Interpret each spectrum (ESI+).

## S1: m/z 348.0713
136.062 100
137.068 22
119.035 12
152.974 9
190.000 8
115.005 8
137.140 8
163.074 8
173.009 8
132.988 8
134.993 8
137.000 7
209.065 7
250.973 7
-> adenosine 5'-monophosphate, Nc1ncnc2c1ncn2C1OC(COP(=O)(O)O)C(O)C1O or a close isomer (C10H14N5O7P, [M+H]+). Elutes at 474 s.
Chance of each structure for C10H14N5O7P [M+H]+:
3'-AMP, Nc1ncnc2c1ncn2C1OC(CO)C(OP(=O)(O)O)C1O 0.30
adenosine 5'-monophosphate, Nc1ncnc2c1ncn2C1OC(COP(=O)(O)O)C(O)C1O 0.14
2'-Adenylic acid, Nc1ncnc2c1ncn2C1OC(CO)C(O)C1OP(=O)(O)O 0.06
Nc1ncnc2c1ncn2C1OC(C(O)P(=O)(O)O)C(O)C1O 0.05
Nc1ncnc2c1ncn2C1(O)OCC(OCP(=O)(O)O)C1O 0.04
not listed 0.41

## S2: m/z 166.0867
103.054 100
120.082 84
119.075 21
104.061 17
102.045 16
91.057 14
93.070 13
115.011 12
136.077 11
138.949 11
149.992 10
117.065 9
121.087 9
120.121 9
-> C9H12NO2+; most likely C9H11NO2 as [M+H]+. No structure assigned. Elutes at 812 s.
Chance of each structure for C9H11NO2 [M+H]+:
Phenylalanine, NC(Cc1ccccc1)C(=O)O 0.32
not listed 0.68
Annotated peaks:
136.077 = C8H10NO+
120.082 = C8H10N+
103.054 = C8H7+
93.070 = C7H9+

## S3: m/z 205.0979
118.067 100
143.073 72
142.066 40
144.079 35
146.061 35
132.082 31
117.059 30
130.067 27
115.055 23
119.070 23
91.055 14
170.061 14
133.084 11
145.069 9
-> C11H13N2O2+; most likely C11H12N2O2 as [M+H]+. No structure assigned. Elutes at 821 s.
Chance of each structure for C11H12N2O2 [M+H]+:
Tryptophan, NC(Cc1c[nH]c2ccccc12)C(=O)O 0.30
not listed 0.70
Annotated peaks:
170.061 = C11H8NO+
146.061 = C9H8NO+
142.066 = C10H8N+
132.082 = C9H10N+
118.067 = C8H8N+
115.055 = C9H7+
91.055 = C7H7+

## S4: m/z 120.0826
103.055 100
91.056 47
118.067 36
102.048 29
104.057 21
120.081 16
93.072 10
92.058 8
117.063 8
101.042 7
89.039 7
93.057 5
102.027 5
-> Ion formula C8H10N+; adduct and structure open. Elutes at 841 s.
Annotated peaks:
120.081 = C8H10N+ (precursor)
103.055 = C8H7+
91.056 = C7H7+
89.039 = C7H5+

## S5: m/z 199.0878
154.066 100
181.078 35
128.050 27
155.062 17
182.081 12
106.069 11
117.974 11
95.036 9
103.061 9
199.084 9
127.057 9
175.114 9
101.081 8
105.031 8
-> C12H11N2O+; most likely C12H10N2O as [M+H]+. No structure assigned. Elutes at 912 s.
Chance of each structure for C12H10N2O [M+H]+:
2-hydroxy-1-methylpyrido[3,4-b]indole, Cc1c2nc3ccccc3c-2ccn1O 0.10
1-methyl-2,5-dihydropyrido[4,3-b]indol-3-one, Cc1[nH]c(=O)cc2[nH]c3ccccc3c12 0.03
not listed 0.87
Annotated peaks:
199.084 = C12H11N2O+ (precursor)
155.062 = C10H7N2+
154.066 = C11H8N+
128.050 = C9H6N+

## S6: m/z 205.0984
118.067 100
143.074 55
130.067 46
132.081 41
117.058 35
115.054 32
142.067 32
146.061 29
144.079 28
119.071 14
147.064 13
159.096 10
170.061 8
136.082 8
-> C11H13N2O2+; most likely C11H12N2O2 as [M+H]+. No structure assigned. Elutes at 914 s.
Chance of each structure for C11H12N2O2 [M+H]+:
Tryptophan, NC(Cc1c[nH]c2ccccc12)C(=O)O 0.30
not listed 0.70
Annotated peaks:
170.061 = C11H8NO+
146.061 = C9H8NO+
132.081 = C9H10N+
130.067 = C9H8N+
118.067 = C8H8N+
115.054 = C9H7+

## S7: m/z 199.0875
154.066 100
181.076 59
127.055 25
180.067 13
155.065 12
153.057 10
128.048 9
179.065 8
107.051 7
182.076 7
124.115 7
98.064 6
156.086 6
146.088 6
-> C12H11N2O+; most likely C12H10N2O as [M+H]+. No structure assigned. Elutes at 973 s.
Annotated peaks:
181.076 = C12H9N2+
154.066 = C11H8N+
127.055 = C10H7+

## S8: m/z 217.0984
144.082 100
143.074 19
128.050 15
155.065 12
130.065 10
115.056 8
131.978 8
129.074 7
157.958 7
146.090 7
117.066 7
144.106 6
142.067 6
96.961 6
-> C12H13N2O2+; most likely C12H12N2O2 as [M+H]+. No structure assigned. Elutes at 1006 s.
Annotated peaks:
144.082 = C10H10N+
142.067 = C10H8N+
130.065 = C9H8N+
128.050 = C9H6N+
117.066 = C4H9N2O2+
115.056 = C9H7+

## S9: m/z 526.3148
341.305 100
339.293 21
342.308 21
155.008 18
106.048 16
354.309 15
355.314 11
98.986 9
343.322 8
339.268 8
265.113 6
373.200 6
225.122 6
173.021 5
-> Ion formula C24H49NO9P+; adduct and structure open. Likely class: Glycerophospholipids. Elutes at 1478 s.
Annotated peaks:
373.200 = C15H34O8P+
343.322 = C21H43O3+
341.305 = C21H41O3+
339.293 = C21H39O3+
339.268 = C17H40O4P+
173.021 = C3H10O6P+
98.986 = H4O4P+

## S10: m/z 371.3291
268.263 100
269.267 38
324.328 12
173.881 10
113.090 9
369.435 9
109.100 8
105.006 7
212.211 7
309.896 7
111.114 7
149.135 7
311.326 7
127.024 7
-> Ion formula C21H43N2O3+; adduct and structure open. Elutes at 1679 s.
Annotated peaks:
268.263 = C17H34NO+
109.100 = C8H13+

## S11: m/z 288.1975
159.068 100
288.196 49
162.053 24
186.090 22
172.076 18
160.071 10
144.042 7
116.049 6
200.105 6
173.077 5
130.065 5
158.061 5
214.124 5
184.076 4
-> Ion formula C18H26NO2+; adduct and structure open. Elutes at 1784 s.
Annotated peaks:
288.196 = C18H26NO2+ (precursor)
214.124 = C14H16NO+
200.105 = C13H14NO+
186.090 = C12H12NO+
172.076 = C11H10NO+
158.061 = C10H8NO+
130.065 = C9H8N+
116.049 = C8H6N+

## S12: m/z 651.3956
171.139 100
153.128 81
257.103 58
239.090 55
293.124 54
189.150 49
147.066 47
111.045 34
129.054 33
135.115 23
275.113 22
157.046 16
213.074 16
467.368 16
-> C32H59O13+; most likely C32H58O13 as [M+H]+. No structure assigned. Likely class: Fatty Acyls. Elutes at 2019 s.
Chance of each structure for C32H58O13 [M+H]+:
Rha-Rha-C10-C10, CCCCCCCC(CC(=O)O)OC(=O)CC(CCCCCCC)OC1OC(C)C(O)C(O)C1OC1OC(C)C(O)C(O)C1O 0.49
CCCCCCCC(CC(=O)O)OC(=O)CC(CCCCCCC)OC1OC(C)C(O)C(OC2OC(C)C(O)C(O)C2O)C1O 0.08
not listed 0.43
Annotated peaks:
293.124 = C12H21O8+
275.113 = C12H19O7+
257.103 = C12H17O6+
239.090 = C12H15O5+
213.074 = C10H13O5+
189.150 = C10H21O3+
171.139 = C10H19O2+
153.128 = C10H17O+
147.066 = C6H11O4+
129.054 = C6H9O3+
111.045 = C6H7O2+

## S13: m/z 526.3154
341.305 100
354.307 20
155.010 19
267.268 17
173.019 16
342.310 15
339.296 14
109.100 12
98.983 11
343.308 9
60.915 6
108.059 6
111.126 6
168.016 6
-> Ion formula C24H49NO9P+; adduct and structure open. Likely class: Glycerophospholipids. Elutes at 2064 s.
Annotated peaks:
341.305 = C21H41O3+
267.268 = C18H35O+
173.019 = C3H10O6P+
155.010 = C3H8O5P+
98.983 = H4O4P+

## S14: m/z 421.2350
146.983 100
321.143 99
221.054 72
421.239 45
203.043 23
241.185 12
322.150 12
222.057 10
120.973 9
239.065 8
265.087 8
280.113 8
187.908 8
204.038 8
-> C18H39NaO7P+; most likely C18H39O7P as [M+Na]+. No structure assigned. Likely class: Organic phosphoric acids and derivatives. Elutes at 2120 s.
Chance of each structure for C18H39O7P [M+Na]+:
Tri(butoxyethyl)phosphate, CCCCOCCOP(=O)(OCCOCCCC)OCCOCCCC 0.16
not listed 0.84
Annotated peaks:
321.143 = C12H27NaO6P+
239.065 = C6H17NaO6P+
203.043 = C6H13NaO4P+
146.983 = C2H5NaO4P+

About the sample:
Sample origin: Pseudomonas aeruginosa
Mass spectrometer: maXis
Preparation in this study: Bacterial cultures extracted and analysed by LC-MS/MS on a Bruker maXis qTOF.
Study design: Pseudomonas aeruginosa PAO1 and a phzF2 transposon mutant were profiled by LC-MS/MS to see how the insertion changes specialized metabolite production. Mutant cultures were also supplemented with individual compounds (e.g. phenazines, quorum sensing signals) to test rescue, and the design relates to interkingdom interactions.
Genotype: phzF2 transposon insertion mutant
Strain: PAO1 phzF2 transposon mutant
Dataset: Paeruginosa PAO1 - PhzF2 metabolomics
